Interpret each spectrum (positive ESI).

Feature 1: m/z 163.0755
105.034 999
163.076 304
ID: The ion is C10H11O2+. Estimated probability 1.00. Retention time: 7.5 min.
Peaks:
105.034: C7H5O+ (C3H6O lost)
163.076: C10H11O2+ (precursor)

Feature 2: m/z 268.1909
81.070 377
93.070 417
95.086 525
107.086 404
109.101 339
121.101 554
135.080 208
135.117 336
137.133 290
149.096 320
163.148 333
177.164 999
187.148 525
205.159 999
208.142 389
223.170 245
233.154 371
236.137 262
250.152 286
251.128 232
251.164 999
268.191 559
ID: The ion is C15H26NO3+. Estimated probability 1.00. Retention time: 7.6 min.
Peaks:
81.070: C6H9+
93.070: C7H9+
95.086: C7H11+
107.086: C8H11+
109.101: C8H13+
121.101: C9H13+
135.080: C9H11O+
135.117: C10H15+
137.133: C10H17+
149.096: C10H13O+
163.148: C12H19+
177.164: C13H21+ (C2H5NO3 lost)
187.148: C14H19+ (CH7NO3 lost)
205.159: C14H21O+ (CH5NO2 lost)
223.170: C14H23O2+ (CH3NO lost)
233.154: C15H21O2+ (H2O + NH3 lost)
251.164: C15H23O3+ (NH3 lost)
268.191: C15H26NO3+ (precursor)

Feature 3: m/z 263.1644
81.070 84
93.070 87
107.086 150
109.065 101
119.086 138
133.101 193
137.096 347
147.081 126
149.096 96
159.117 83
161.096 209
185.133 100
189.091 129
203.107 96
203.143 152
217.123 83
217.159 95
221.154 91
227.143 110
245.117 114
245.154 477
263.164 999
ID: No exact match. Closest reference: Walleminone, C=C1CC(O)C(O)C(C)C(=O)CC2C1CC2(C)C ([M+H-H2O]+ 235.1693), shifted by +27.9949 (+CO). Ion formula C16H23O3+. The formula is firmer than the structure. Retention time: 7.6 min.
Peaks:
81.070: C6H9+
93.070: C7H9+
107.086: C8H11+
109.065: C7H9O+
119.086: C9H11+
133.101: C10H13+
137.096: C9H13O+
147.081: C10H11O+
149.096: C10H13O+
159.117: C12H15+
161.096: C11H13O+
189.091: C12H13O2+ (C4H10O lost)
203.107: C13H15O2+ (C3H8O lost)
203.143: C14H19O+ (C2H4O2 lost)
217.159: C15H21O+ (CH2O2 lost)
227.143: C16H19O+ (2 H2O lost)
245.154: C16H21O2+ (H2O lost)
263.164: C16H23O3+ (precursor)

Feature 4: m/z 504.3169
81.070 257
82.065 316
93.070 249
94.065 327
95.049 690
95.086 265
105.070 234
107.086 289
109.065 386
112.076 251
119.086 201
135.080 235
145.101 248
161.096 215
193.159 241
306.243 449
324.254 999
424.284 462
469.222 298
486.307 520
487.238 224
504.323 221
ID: Ion C25H46NO9+, likely [M+H]+ of C25H45NO9; structure open. Estimated probability 0.87. Retention time: 7.7 min.
Peaks:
81.070: C6H9+
82.065: C5H8N+
93.070: C7H9+
94.065: C6H8N+
95.049: C6H7O+
95.086: C7H11+
105.070: C8H9+
107.086: C8H11+
109.065: C7H9O+
112.076: C6H10NO+
119.086: C9H11+
135.080: C9H11O+
145.101: C11H13+
161.096: C11H13O+
193.159: C13H21O+
306.243: C19H32NO2+
324.254: C19H34NO3+
486.307: C25H44NO8+ (H2O lost)
504.323: C25H46NO9+ (precursor)

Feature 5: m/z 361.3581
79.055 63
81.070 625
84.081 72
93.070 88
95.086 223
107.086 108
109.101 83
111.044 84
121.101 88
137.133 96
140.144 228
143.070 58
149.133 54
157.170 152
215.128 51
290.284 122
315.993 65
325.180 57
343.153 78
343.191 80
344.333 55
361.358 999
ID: Ion C24H45N2+, likely [M+H]+ of C24H44N2; structure open. Estimated probability 0.92. Retention time: 7.8 min.
Peaks:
79.055: C6H7+
81.070: C6H9+
84.081: C5H10N+
93.070: C7H9+
95.086: C7H11+
107.086: C8H11+
109.101: C8H13+
121.101: C9H13+
137.133: C10H17+
140.144: C9H18N+
149.133: C11H17+
157.170: C9H21N2+
290.284: C20H36N+ (C4H9N lost)
344.333: C24H42N+ (NH3 lost)
361.358: C24H45N2+ (precursor)
Ranked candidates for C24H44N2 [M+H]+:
0.21 CC(C)=CCCC(C)=CCCC(C)=CCN(CC=C(C)C)CCCCN (in silico)
0.79 other

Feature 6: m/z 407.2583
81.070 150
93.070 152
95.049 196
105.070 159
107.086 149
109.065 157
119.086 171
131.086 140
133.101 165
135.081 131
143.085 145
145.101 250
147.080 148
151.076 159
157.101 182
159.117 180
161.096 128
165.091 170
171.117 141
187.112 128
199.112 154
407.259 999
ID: Tentative composition C27H35O3+. Estimated probability 0.84. Retention time: 8.2 min.
Peaks:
81.070: C6H9+
93.070: C7H9+
95.049: C6H7O+
105.070: C8H9+
107.086: C8H11+
109.065: C7H9O+
119.086: C9H11+
131.086: C10H11+
133.101: C10H13+
135.081: C9H11O+
143.085: C11H11+
145.101: C11H13+
147.080: C10H11O+
151.076: C9H11O2+
157.101: C12H13+
159.117: C12H15+
161.096: C11H13O+
165.091: C10H13O2+
171.117: C13H15+
187.112: C13H15O+
199.112: C14H15O+
407.259: C27H35O3+ (precursor)

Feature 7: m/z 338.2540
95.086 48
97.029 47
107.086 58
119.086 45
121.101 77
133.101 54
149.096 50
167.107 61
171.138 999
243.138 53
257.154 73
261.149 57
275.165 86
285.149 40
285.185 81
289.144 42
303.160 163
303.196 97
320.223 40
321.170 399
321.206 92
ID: Ion C16H36NO6+, likely [M+NH4]+ of C16H32O6; structure open. Class: Fatty Acyls. Estimated probability 0.96. Retention time: 8.6 min.
Peaks:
95.086: C7H11+
97.029: C5H5O2+
107.086: C8H11+
119.086: C9H11+
121.101: C9H13+
133.101: C10H13+
149.096: C10H13O+
167.107: C10H15O2+
171.138: C10H19O2+
Ranked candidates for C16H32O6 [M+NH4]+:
0.27 2-[2-[2-(2-hydroxyethoxy)ethoxy]ethoxy]ethyl octanoate, CCCCCCCC(=O)OCCOCCOCCOCCO
0.73 other

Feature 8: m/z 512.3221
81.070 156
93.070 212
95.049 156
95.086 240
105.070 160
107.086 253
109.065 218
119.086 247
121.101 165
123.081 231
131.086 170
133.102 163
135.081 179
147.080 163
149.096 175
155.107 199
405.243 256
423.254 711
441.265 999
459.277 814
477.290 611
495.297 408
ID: Ion C27H46NO8+, likely [M+NH4]+ of C27H42O8; structure open. Estimated probability 0.97. Retention time: 8.7 min.
Peaks:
81.070: C6H9+
93.070: C7H9+
95.049: C6H7O+
95.086: C7H11+
105.070: C8H9+
107.086: C8H11+
109.065: C7H9O+
119.086: C9H11+
121.101: C9H13+
123.081: C8H11O+
131.086: C10H11+
133.102: C10H13+
135.081: C9H11O+
147.080: C10H11O+
149.096: C10H13O+
155.107: C9H15O2+
423.254: C27H35O4+ (H11NO4 lost)
441.265: C27H37O5+ (H9NO3 lost)
495.297: C27H43O8+ (NH3 lost)

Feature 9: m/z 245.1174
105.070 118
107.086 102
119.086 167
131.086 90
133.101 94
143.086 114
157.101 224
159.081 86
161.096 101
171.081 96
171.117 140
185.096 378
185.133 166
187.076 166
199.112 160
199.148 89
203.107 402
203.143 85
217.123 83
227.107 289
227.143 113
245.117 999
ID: The ion is C15H17O3+. Estimated probability 1.00. Retention time: 8.9 min.
Peaks:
105.070: C8H9+
107.086: C8H11+
119.086: C9H11+
131.086: C10H11+
133.101: C10H13+
143.086: C11H11+
157.101: C12H13+ (C3H4O3 lost)
159.081: C11H11O+ (C4H6O2 lost)
161.096: C11H13O+ (C4H4O2 lost)
171.081: C12H11O+ (C3H6O2 lost)
171.117: C13H15+ (C2H2O3 lost)
185.096: C13H13O+ (C2H4O2 lost)
187.076: C12H11O2+ (C3H6O lost)
199.112: C14H15O+ (CH2O2 lost)
203.107: C13H15O2+ (C2H2O lost)
217.123: C14H17O2+ (CO lost)
227.107: C15H15O2+ (H2O lost)
245.117: C15H17O3+ (precursor)

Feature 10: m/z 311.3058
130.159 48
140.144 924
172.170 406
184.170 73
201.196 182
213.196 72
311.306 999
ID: Ion C19H39N2O+, likely [M+H]+ of C19H38N2O; structure open. Estimated probability 0.92. Retention time: 9.0 min.
Peaks:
130.159: C8H20N+
140.144: C9H18N+
172.170: C10H22NO+
184.170: C11H22NO+
201.196: C11H25N2O+
213.196: C12H25N2O+ (C7H14 lost)
311.306: C19H39N2O+ (precursor)

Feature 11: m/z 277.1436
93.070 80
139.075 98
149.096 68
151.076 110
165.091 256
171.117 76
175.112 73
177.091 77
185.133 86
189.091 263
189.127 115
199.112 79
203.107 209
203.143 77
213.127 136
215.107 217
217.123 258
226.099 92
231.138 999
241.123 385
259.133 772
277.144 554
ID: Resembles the [M+H-H2O]+ spectrum of artemisinin (CC1CCC2C(C)C(=O)OC3OC4(C)CCC1C32OO4, m/z 265.1434); the precursor differs by +C. That gives C16H21O4+. The formula is firmer than the structure. Retention time: 9.0 min.
Peaks:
93.070: C7H9+
149.096: C10H13O+
151.076: C9H11O2+
165.091: C10H13O2+
171.117: C13H15+
175.112: C12H15O+
177.091: C11H13O2+
185.133: C14H17+ (C2H4O4 lost)
189.091: C12H13O2+ (C4H8O2 lost)
189.127: C13H17O+ (C3H4O3 lost)
199.112: C14H15O+ (C2H6O3 lost)
203.107: C13H15O2+ (C3H6O2 lost)
203.143: C14H19O+ (C2H2O3 lost)
213.127: C15H17O+ (CH2O2 + H2O lost)
217.123: C14H17O2+ (C2H4O2 lost)
231.138: C15H19O2+ (CH2O2 lost)
241.123: C16H17O2+ (2 H2O lost)
259.133: C16H19O3+ (H2O lost)
277.144: C16H21O4+ (precursor)

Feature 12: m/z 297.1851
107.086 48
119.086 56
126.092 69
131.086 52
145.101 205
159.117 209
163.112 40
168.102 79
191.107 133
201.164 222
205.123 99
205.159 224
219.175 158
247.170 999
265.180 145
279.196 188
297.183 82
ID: The ion is C20H25O2+. Estimated probability 1.00. Retention time: 9.1 min.
Peaks:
107.086: C8H11+
119.086: C9H11+
131.086: C10H11+
145.101: C11H13+
159.117: C12H15+
163.112: C11H15O+
191.107: C12H15O2+
201.164: C15H21+ (C5H4O2 lost)
205.123: C13H17O2+ (C7H8 lost)
205.159: C14H21O+ (C6H4O lost)
247.170: C16H23O2+ (C4H2 lost)
297.183: C20H25O2+ (precursor)

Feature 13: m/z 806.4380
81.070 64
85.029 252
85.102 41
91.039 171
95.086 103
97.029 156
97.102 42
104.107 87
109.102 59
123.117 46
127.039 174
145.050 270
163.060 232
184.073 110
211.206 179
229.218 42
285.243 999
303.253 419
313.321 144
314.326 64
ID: Ion C35H68NO19+, likely [M+NH4]+ of C35H64O19; structure open. Estimated probability 0.94. Retention time: 9.1 min.
Peaks:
81.070: C6H9+
85.029: C4H5O2+
85.102: C6H13+
91.039: C3H7O3+
95.086: C7H11+
97.029: C5H5O2+
97.102: C7H13+
109.102: C8H13+
123.117: C9H15+
127.039: C6H7O3+
145.050: C6H9O4+
163.060: C6H11O5+
184.073: C9H12O4+•
211.206: C14H27O+
285.243: C17H33O3+
303.253: C17H35O4+

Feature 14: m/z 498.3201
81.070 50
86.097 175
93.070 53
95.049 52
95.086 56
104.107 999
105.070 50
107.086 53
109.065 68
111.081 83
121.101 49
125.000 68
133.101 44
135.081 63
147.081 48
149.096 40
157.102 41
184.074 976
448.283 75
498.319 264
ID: Ion C23H49NO8P+, likely [M+H]+ of C23H48NO8P; structure open. Class: Glycerophospholipids. Estimated probability 0.96. Retention time: 9.3 min.
Peaks:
81.070: C6H9+
86.097: C5H12N+
93.070: C7H9+
95.049: C6H7O+
95.086: C7H11+
104.107: C5H14NO+
105.070: C8H9+
107.086: C8H11+
109.065: C7H9O+
111.081: C7H11O+
121.101: C9H13+
125.000: C2H6O4P+
133.101: C10H13+
135.081: C9H11O+
147.081: C10H11O+
149.096: C10H13O+
157.102: C12H13+
184.074: C5H15NO4P+
448.283: C22H43NO6P+ (CH6O2 lost)
498.319: C23H49NO8P+ (precursor)

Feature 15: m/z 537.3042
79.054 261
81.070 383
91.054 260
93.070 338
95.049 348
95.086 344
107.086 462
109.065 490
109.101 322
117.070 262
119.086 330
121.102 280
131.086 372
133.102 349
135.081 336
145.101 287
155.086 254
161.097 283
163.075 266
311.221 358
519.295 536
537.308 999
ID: Formula only (level 4): C29H44O9, [M+H]+. Retention time: 9.6 min.
Peaks:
79.054: C6H7+
81.070: C6H9+
91.054: C7H7+
93.070: C7H9+
95.049: C6H7O+
95.086: C7H11+
107.086: C8H11+
109.065: C7H9O+
109.101: C8H13+
117.070: C9H9+
119.086: C9H11+
121.102: C9H13+
131.086: C10H11+
133.102: C10H13+
135.081: C9H11O+
145.101: C11H13+
155.086: C12H11+
161.097: C11H13O+
163.075: C10H11O2+
519.295: C29H43O8+ (H2O lost)
537.308: C29H45O9+ (precursor)

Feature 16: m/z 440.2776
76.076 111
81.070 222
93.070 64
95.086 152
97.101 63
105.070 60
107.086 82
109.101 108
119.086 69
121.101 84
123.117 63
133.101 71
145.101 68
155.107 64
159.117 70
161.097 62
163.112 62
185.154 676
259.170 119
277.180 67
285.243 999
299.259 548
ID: Fragments are those of a lysophosphatidylethanolamine. Mass fits LPE 15:0, C20H42NO7P, as [M+H]+. Retention time: 9.6 min.
Peaks:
76.076: C3H10NO+
81.070: C6H9+
93.070: C7H9+
95.086: C7H11+
97.101: C7H13+
105.070: C8H9+
107.086: C8H11+
109.101: C8H13+
119.086: C9H11+
121.101: C9H13+
123.117: C9H15+
133.101: C10H13+
145.101: C11H13+
155.107: C9H15O2+
159.117: C12H15+
161.097: C11H13O+
163.112: C11H15O+
185.154: C11H21O2+
259.170: C17H23O2+
277.180: C17H25O3+
285.243: C17H33O3+
299.259: C18H35O3+

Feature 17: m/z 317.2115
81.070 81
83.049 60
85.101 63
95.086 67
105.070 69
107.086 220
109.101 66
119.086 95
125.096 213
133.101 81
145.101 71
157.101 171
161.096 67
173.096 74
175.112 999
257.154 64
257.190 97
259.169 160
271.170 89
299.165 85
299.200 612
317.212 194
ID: The ion is C20H29O3+. Estimated probability 1.00. Retention time: 9.6 min.
Peaks:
81.070: C6H9+
83.049: C5H7O+
85.101: C6H13+
95.086: C7H11+
105.070: C8H9+
107.086: C8H11+
109.101: C8H13+
119.086: C9H11+
125.096: C8H13O+
133.101: C10H13+
145.101: C11H13+
157.101: C12H13+
161.096: C11H13O+
173.096: C12H13O+
175.112: C12H15O+
257.154: C17H21O2+ (C3H8O lost)
257.190: C18H25O+ (C2H4O2 lost)
259.169: C17H23O2+ (C3H6O lost)
271.170: C18H23O2+ (C2H6O lost)
299.200: C20H27O2+ (H2O lost)
317.212: C20H29O3+ (precursor)

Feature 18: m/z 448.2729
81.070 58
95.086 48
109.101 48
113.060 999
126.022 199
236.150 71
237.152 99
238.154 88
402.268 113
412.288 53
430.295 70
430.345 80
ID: Ion C22H42NO6S+; neutral C22H41NO6S, RDBE 3; structure open. Retention time: 9.8 min.
Peaks:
81.070: C6H9+
95.086: C7H11+
109.101: C8H13+
113.060: C6H9O2+
126.022: C2H8NO3S+
236.150: C10H22NO5+
237.152: C11H25O3S+
402.268: C21H40NO4S+ (CH2O2 lost)

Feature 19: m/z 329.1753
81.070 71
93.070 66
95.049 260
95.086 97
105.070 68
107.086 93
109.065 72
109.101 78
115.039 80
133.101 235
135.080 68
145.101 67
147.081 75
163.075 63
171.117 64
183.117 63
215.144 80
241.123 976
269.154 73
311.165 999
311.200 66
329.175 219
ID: The ion is C20H25O4+. Estimated probability 1.00. Retention time: 9.8 min.
Peaks:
81.070: C6H9+
93.070: C7H9+
95.049: C6H7O+
95.086: C7H11+
105.070: C8H9+
107.086: C8H11+
109.065: C7H9O+
109.101: C8H13+
115.039: C5H7O3+
133.101: C10H13+
135.080: C9H11O+
145.101: C11H13+
147.081: C10H11O+
163.075: C10H11O2+
171.117: C13H15+
183.117: C14H15+
215.144: C15H19O+
241.123: C16H17O2+ (C4H8O2 lost)
269.154: C18H21O2+ (C2H4O2 lost)
311.165: C20H23O3+ (H2O lost)
329.175: C20H25O4+ (precursor)

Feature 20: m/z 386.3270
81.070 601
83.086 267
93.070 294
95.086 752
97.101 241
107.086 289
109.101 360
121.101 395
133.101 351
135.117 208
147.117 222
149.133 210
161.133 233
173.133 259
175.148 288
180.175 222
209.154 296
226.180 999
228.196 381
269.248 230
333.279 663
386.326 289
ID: Tentative composition C22H44NO4+. Estimated probability 0.75. Retention time: 9.9 min.
Peaks:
81.070: C6H9+
83.086: C6H11+
93.070: C7H9+
95.086: C7H11+
97.101: C7H13+
107.086: C8H11+
109.101: C8H13+
121.101: C9H13+
133.101: C10H13+
135.117: C10H15+
147.117: C11H15+
149.133: C11H17+
161.133: C12H17+
173.133: C13H17+
175.148: C13H19+
180.175: C12H22N+
209.154: C13H21O2+
226.180: C13H24NO2+
228.196: C13H26NO2+
269.248: C17H33O2+
333.279: C22H37O2+ (2 H2O + NH3 lost)
386.326: C22H44NO4+ (precursor)

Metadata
Source given for the study: Ocean Environmental Samples
Instrument: Q Exactive
Study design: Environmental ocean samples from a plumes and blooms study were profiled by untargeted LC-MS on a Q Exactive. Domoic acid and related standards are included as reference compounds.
Sample: method: Q Exactive LC-MS
Dataset: 220420 PlumesBlooms EnvMetabOrbi
Repository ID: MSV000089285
